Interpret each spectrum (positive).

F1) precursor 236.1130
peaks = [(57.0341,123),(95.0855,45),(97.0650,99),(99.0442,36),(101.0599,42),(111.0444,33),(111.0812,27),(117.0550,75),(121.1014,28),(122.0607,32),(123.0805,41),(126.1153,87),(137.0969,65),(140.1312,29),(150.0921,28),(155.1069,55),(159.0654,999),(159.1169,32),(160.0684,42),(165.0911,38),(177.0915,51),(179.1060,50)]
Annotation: The ion is C9H18NO6+. (p = 0.98). Observed at 2.9 min.
Ranked candidates for C9H14O6 [M+NH4]+: triacetin, CC(=O)OCC(COC(C)=O)OC(C)=O (0.24); none of these (0.76)

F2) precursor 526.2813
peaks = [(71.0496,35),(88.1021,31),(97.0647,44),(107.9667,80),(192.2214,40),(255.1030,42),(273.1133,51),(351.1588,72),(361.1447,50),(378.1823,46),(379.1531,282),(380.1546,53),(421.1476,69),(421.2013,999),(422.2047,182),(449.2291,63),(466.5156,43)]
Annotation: Ion C26H39F3N5OS+; neutral C26H38F3N5OS, RDBE 9; structure open. Observed at 5.4 min.

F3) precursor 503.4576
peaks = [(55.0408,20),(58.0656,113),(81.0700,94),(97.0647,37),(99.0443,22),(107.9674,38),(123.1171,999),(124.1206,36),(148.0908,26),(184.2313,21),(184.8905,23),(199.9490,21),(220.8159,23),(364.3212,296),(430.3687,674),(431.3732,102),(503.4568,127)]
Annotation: Ion C32H59N2O2+; neutral C32H58N2O2, RDBE 5; structure open. Observed at 7.2 min.

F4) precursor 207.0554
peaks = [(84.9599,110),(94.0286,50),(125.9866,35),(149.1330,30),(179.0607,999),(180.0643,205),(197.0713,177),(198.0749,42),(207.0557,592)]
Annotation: The ion is C13H7N2O+. (p = 1.00). Observed at 3.9 min.
Ranked candidates for C13H8N2O2 [M+H-H2O]+: phenazine-1-carboxylic acid, O=C(O)c1cccc2nc3ccccc3nc12 (0.30); none of these (0.70)

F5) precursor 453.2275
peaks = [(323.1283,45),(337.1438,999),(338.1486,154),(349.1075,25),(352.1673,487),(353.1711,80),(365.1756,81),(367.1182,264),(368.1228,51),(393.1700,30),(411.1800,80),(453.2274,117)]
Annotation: The ion is C27H33O6+. (p = 0.96). Observed at 5.8 min.

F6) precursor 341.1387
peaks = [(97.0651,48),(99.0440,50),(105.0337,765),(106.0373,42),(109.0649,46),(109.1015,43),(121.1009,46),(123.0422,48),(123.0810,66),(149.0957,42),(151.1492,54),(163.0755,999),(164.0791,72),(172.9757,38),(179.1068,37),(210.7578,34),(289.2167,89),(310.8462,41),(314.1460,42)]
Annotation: The ion is C20H21O5+. Class: Benzene and substituted derivatives. (p = 0.99). Observed at 5.4 min.

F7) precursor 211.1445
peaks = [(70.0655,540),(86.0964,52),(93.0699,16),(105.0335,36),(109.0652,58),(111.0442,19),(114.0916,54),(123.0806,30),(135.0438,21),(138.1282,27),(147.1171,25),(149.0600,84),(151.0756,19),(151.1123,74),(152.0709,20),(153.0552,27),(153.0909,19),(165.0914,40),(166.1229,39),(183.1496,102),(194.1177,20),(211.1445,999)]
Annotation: C11H18N2O2, [M+H]+: Cyclo(proline-leucine) or an isomer (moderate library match). C1(=O)C(CC(C)C)NC(=O)C2CCCN12. Belongs to Organic acids and derivatives > Carboxylic acids and derivatives. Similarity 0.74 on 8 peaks. Observed at 2.5 min.

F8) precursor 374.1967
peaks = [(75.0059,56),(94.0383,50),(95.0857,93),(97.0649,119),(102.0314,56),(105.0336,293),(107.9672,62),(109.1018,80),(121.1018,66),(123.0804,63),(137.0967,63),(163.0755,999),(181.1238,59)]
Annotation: The ion is C21H28NO5+. Class: Benzene and substituted derivatives. (p = 0.91). Observed at 6.0 min.

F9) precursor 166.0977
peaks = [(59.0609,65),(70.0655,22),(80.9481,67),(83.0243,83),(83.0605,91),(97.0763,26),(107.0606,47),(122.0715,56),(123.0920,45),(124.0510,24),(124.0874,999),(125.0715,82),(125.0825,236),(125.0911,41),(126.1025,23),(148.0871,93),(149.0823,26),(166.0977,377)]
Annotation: The ion is C8H12N3O+. (p = 0.99). Observed at 7.9 min.

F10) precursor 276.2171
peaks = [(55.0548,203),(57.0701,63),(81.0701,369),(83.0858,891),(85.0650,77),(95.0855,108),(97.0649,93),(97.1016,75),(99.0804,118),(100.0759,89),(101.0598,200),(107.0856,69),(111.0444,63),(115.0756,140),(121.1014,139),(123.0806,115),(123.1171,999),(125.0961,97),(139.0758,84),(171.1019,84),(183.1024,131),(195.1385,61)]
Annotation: Likely formula C14H26O4 ([M+NH4]+, ion C14H30NO4+). (p = 0.93). Observed at 4.3 min.

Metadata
Organism or sample type: Homo sapiens
Acquired on: Q Exactive
Run details: treatment: peroxymonosulfate bleaching; method: C18 LC-MS/MS positive mode DDA, Q Exactive; material: tooth crown (enamel and dentin)
Title: phase 3 300 human teeth samples
MassIVE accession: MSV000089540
